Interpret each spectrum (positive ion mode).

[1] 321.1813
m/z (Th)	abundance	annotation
55.0548	100	C4H7+
83.0857	160	C6H11+
108.0810	558	C7H10N+
126.0917	421	C7H12NO+
136.0762	164	C8H10NO+
150.0916	760	C9H12NO+
151.0950	79
168.1022	1000	C9H14NO2+
169.1055	100
178.0867	541	C10H12NO2+
179.0900	58
196.0975	258	C10H14NO3+
233.1651	71	C14H21N2O+
261.1600	43	C15H21N2O2+
275.1756	345	C16H23N2O2+
276.1792	64
293.1862	70	C16H25N2O3+
303.1707	295	C17H23N2O3+
304.1741	56
321.1812	97	C17H25N2O4+ (precursor)
Interpretation: Ion C17H25N2O4+, likely [M+H]+ of C17H24N2O4; structure open. Retention 3.3 min.

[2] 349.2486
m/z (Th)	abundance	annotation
105.0701	62	C8H9+
133.1016	1000	C10H13+
134.1049	117
180.1023	41	C10H14NO2+
224.0920	70
224.1283	163	C12H18NO3+
349.2489	261	C20H33N2O3+ (precursor)
Interpretation: Ion formula probably C20H33N2O3+. Retention 3.3 min.

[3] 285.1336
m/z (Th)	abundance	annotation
95.0856	128	C7H11+
101.0238	114	C4H5O3+
107.0859	99	C8H11+
125.0604	110	C7H9O2+
145.1018	107	C11H13+
149.0965	206	C10H13O+
153.0550	149	C8H9O3+
163.1125	94	C11H15O+
165.0550	422	C9H9O3+
167.0706	411	C9H11O3+
189.0916	171	C12H13O2+
193.0505	94
203.1078	176	C13H15O2+
205.1229	146	C13H17O2+
207.1021	1000	C12H15O3+
208.1056	128
211.0605	207	C10H11O5+
221.1174	217	C13H17O3+
223.1331	133	C13H19O3+
231.1020	127	C14H15O3+
249.1126	434	C14H17O4+
267.1233	307	C14H19O5+
Interpretation: Ion C14H21O6+, likely [M+H]+ of C14H20O6; structure open. Retention 3.3 min.
Candidates for C14H20O6 [M+H]+, with the chance of each: 0.21 Cc1c(CCCC(C)O)oc(CCC(=O)O)c1C(=O)O; 0.79 something else

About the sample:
Organism or sample type: Homo sapiens
MS platform: Q Exactive
Preparation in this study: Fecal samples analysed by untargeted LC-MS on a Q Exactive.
Clinical group: inflammatory bowel disease
Material: feces
Project: IBD Stool Samples Metabolomics
Keywords: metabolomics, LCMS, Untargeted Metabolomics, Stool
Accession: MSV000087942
